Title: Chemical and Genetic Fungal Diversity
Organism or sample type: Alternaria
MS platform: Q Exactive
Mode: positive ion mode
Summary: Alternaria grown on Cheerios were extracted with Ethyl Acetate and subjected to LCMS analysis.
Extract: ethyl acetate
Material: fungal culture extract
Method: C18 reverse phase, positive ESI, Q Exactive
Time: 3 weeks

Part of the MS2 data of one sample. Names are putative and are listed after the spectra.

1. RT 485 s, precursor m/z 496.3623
small [≤ 20 %]: m/z 79.0541 [C6H7+], 85.0282 [C4H5O2+], 97.0283 [C5H5O2+], 135.0802 [C9H11O+], 199.0960 [C10H15O4+]
large [> 20 %]: m/z 69.0698 [C5H9+], 89.0595, 97.0646 [C6H9O+], 115.0752 [C6H11O2+], 117.0696 [C9H9+], 145.0645 [C10H9O+], 163.0750 [C10H11O2+], 181.0856 [C10H13O3+], 461.3251 [C28H45O5+ (H2O + NH3 lost)]
2. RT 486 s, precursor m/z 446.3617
small [≤ 20 %]: m/z 57.0701 [C4H9+], 81.0698 [C6H9+], 95.0854 [C7H11+], 133.1009 [C10H13+], 145.1008 [C11H13+], 147.1165 [C11H15+], 213.1634 [C16H21+], 283.2416 [C21H31+], 383.3300 [C27H43O+ (CH5NO2 lost)], 393.3145 [C28H41O+ (2 H2O + NH3 lost)]
large [> 20 %]: m/z 69.0699 [C5H9+], 83.0854 [C6H11+], 125.1323 [C9H17+], 411.3249 [C28H43O2+ (H2O + NH3 lost)]
3. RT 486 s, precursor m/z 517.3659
small [≤ 20 %]: m/z 72.0443 [C3H6NO+], 78.0371 [C2H8NS+], 95.0853 [C7H11+], 102.0370 [C4H8NS+], 131.0635 [C5H11N2S+], 239.2363 [C16H31O+], 261.1263, 268.2630 [C17H34NO+], 388.3058
large [> 20 %]: m/z 132.0476 [C5H10NOS+], 149.0740 [C5H13N2OS+], 310.2733 [C19H36NO2+], 387.3030 [C21H43N2O2S+], 499.3553 [C27H51N2O4S+ (H2O lost)]
4. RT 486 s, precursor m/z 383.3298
small [≤ 20 %]: m/z 125.1322 [C9H17+], 147.1165 [C11H15+], 239.1788 [C18H23+], 257.1894 [C18H25O+]
large [> 20 %]: m/z 57.0701 [C4H9+], 69.0698 [C5H9+], 83.0854 [C6H11+], 133.1009 [C10H13+], 145.1009 [C11H13+], 149.1321 [C11H17+], 151.1115 [C10H15O+], 163.1114 [C11H15O+], 365.3194 [C27H41+ (H2O lost)], 383.3297 [precursor]
5. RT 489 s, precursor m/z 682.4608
small [≤ 20 %]: m/z 211.1517, 229.1622, 328.2109 [C17H30NO5+], 455.3104 [C24H43N2O6+], 555.3619 [C29H51N2O8+]
large [> 20 %]: m/z 100.1118 [C6H14N+], 200.1641 [C11H22NO2+], 210.1483 [C12H20NO2+], 228.1588 [C12H22NO3+]
6. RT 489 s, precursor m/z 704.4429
small [≤ 20 %]: m/z 100.1118 [C6H14N+], 182.1535 [C11H20NO+], 184.0730, 210.1483 [C12H20NO2+], 232.1303 [C12H19NNaO2+], 250.1409 [C12H21NNaO3+], 350.1928 [C17H29NNaO5+], 351.1954, 368.2031, 477.2938, 577.3442 [C29H50N2NaO8+], 578.3484
large [> 20 %]: m/z 704.4430 [precursor]
7. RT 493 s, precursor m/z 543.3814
small [≤ 20 %]: m/z 72.0443 [C3H6NO+], 78.0371 [C2H8NS+], 81.0697 [C6H9+], 102.0370 [C4H8NS+], 131.0635 [C5H11N2S+], 261.1266, 265.2520 [C18H33O+], 414.3216
large [> 20 %]: m/z 132.0475 [C5H10NOS+], 149.0740 [C5H13N2OS+], 294.2784 [C19H36NO+], 336.2890 [C21H38NO2+], 413.3186 [C23H45N2O2S+], 525.3711 [C29H53N2O4S+ (H2O lost)]
8. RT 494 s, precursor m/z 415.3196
small [≤ 20 %]: m/z 69.0698, 107.0853 [C8H11+], 109.1009 [C8H13+], 121.1009 [C9H13+], 133.1008 [C10H13+], 147.1165 [C11H15+], 159.1164 [C12H15+], 175.1113 [C12H15O+], 254.1978, 272.2084
large [> 20 %]: m/z 157.1008 [C12H13+], 253.1945 [C19H25+], 271.2049 [C19H27O+], 415.3194 [precursor]
9. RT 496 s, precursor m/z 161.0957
small [≤ 20 %]: m/z 69.0334 [C4H5O+ (C7H8 lost)], 91.0540 [C7H7+ (C4H6O lost)], 93.0698 [C7H9+ (C4H4O lost)], 105.0697 [C8H9+ (C3H4O lost)], 119.0852 [C9H11+ (C2H2O lost)], 120.0449, 120.0556, 120.0805, 121.0646 [C8H9O+ (C3H4 lost)], 133.0647 [C9H9O+ (C2H4 lost)], 133.1009 [C10H13+ (CO lost)], 143.0851 [C11H11+ (H2O lost)], 146.0723 [C10H10O+•]
large [> 20 %]: m/z 161.0957 [precursor]
10. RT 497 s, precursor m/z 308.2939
small [≤ 20 %]: m/z 55.0544 [C4H7+], 57.0701 [C4H9+], 67.0542 [C5H7+], 69.0698 [C5H9+], 81.0697 [C6H9+], 83.0853 [C6H11+], 95.0853 [C7H11+], 97.1009 [C7H13+], 98.0598 [C5H8NO+], 109.1010 [C8H13+], 121.1009 [C9H13+], 123.1165 [C9H15+], 291.2675 [C20H35O+ (NH3 lost)]
large [> 20 %]: m/z 308.2939 [precursor]
11. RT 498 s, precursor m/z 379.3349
small [≤ 20 %]: m/z 81.0698 [C6H9+], 95.0854 [C7H11+], 107.0853 [C8H11+], 109.1010 [C8H13+], 125.1323 [C9H17+], 145.1009 [C11H13+], 147.1165 [C11H15+], 159.1165 [C12H15+], 199.1476 [C15H19+], 253.1945 [C19H25+]
large [> 20 %]: m/z 57.0701 [C4H9+], 69.0698 [C5H9+], 83.0854 [C6H11+], 379.3353 [precursor]
12. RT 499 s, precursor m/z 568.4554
small [≤ 20 %]: m/z 62.0602 [C2H8NO+], 81.0697 [C6H9+], 84.0806 [C5H10N+], 95.0853, 168.1380, 312.2971, 328.3206, 369.3546, 394.3665 [C25H48NO2+]
large [> 20 %]: m/z 102.0912 [C5H12NO+], 123.1166 [C9H15+], 311.2936 [C20H39O2+], 368.3513 [C23H46NO2+], 568.4557 [precursor]

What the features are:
1 (496.3623): Best ion formula, uncertain: C28H50NO6+. (p = 0.76)
2 (446.3617): Likely formula C28H44O3 ([M+NH4]+, ion C28H48NO3+).
Candidates for C28H44O3 [M+NH4]+, with the chance of each: Ergosterol peroxide, CC(C)C(C)C=CC(C)C1CCC2C1(C)CCC1C23C=CC2(CC(O)CCC12C)OO3, p=30% | not listed, p=70%
3 (517.3659): Likely formula C27H52N2O5S ([M+H]+, ion C27H53N2O5S+). (p = 0.98).
Candidates for C27H52N2O5S [M+H]+, with the chance of each: CCCCCCCCCCCCCCCC(=O)SCCNC(=O)CCNC(=O)C(O)C(C)(C)CO (in silico), p=14% | CC(C)CCCCCCCCCCCCC(=O)SCCNC(=O)CCNC(=O)C(O)C(C)(C)CO (in silico), p=3% | not listed, p=83%
4 (383.3298): Ion formula C27H43O+; adduct and structure open. (p = 1.00)
5 (682.4608): C36H63N3O9, seen as [M+H]+. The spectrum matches Enniatin A, CCC(C)C1C(=O)OC(C(C)C)C(=O)N(C)C(C(C)CC)C(=O)OC(C(C)C)C(=O)N(C)C(C(C)CC)C(=O)OC(C(C)C)C(=O)N1C (MSI level 2). Stereochemistry is not determined.
6 (704.4429): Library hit: Enniatin A; C36H63N3O9; [M+Na]+; CCC(C)C1C(=O)OC(C(C)C)C(=O)N(C)C(C(C)CC)C(=O)OC(C(C)C)C(=O)N(C)C(C(C)CC)C(=O)OC(C(C)C)C(=O)N1C. A positional isomer or stereoisomer could give the same spectrum.
7 (543.3814): Likely formula C29H54N2O5S ([M+H]+, ion C29H55N2O5S+).
Candidates for C29H54N2O5S [M+H]+, with the chance of each: CCCCCCCCC=CCCCCCCCC(=O)SCCNC(=O)CCNC(=O)C(O)C(C)(C)CO (in silico), p=11% | not listed, p=89%
8 (415.3196): Putatively diosgenin (C27H42O3, [M+H]+): CC1CCC2(OC1)OC1CC3C4CC=C5CC(O)CCC5(C)C4CCC3(C)C1C2C
9 (161.0957): Ion formula C11H13O+; adduct and structure open.
10 (308.2939): Ion formula C20H38NO+; adduct and structure open. May be an in-source fragment.
11 (379.3349): Ion formula C28H43+; adduct and structure open. (p = 1.00).
Candidates, with the chance of each: Ergosterol, CC(C)C(C)C=CC(C)C1CCC2C3=CC=C4CC(O)CCC4(C)C3CCC21C as [M+H-H2O]+, p=26% | CC(C)C(C)C=CC(C)C1CCC2C3C(O)C=C4CC(O)CCC4(C)C3CCC12C as [M+H-2H2O]+, p=8% | CC1=C(C=CC2=CCCC3(C)C2CCC3C(C)C=CC(C)C(C)C)CC(O)CC1 as [M+H-H2O]+, p=4% | ergosta-7,22-diene-3beta,6beta-diol, CC(C)C(C)C=CC(C)C1CCC2C3=CC(O)C4CC(O)CCC4(C)C3CCC21C as [M+H-2H2O]+, p=3% | not listed, p=59%
12 (568.4554): Likely formula C33H61NO6 ([M+H]+, ion C33H62NO6+).
Candidates for C33H61NO6 [M+H]+, with the chance of each: CCCCCCCCCCCCCCCCCC(=O)OCCN1C(C)(C)CC(OC(=O)CCC(=O)O)CC1(C)C (in silico), p=22% | not listed, p=78%
